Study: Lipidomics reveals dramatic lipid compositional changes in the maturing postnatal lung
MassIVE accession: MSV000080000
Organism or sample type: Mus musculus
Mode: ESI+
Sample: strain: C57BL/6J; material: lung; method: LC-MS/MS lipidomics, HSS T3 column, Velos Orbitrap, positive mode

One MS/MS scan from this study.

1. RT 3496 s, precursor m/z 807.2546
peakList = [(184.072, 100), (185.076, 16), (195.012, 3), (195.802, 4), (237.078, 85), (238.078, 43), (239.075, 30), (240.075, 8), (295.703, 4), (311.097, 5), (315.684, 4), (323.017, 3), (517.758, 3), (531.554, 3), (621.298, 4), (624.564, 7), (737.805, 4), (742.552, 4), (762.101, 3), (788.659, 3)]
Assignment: Unknown.
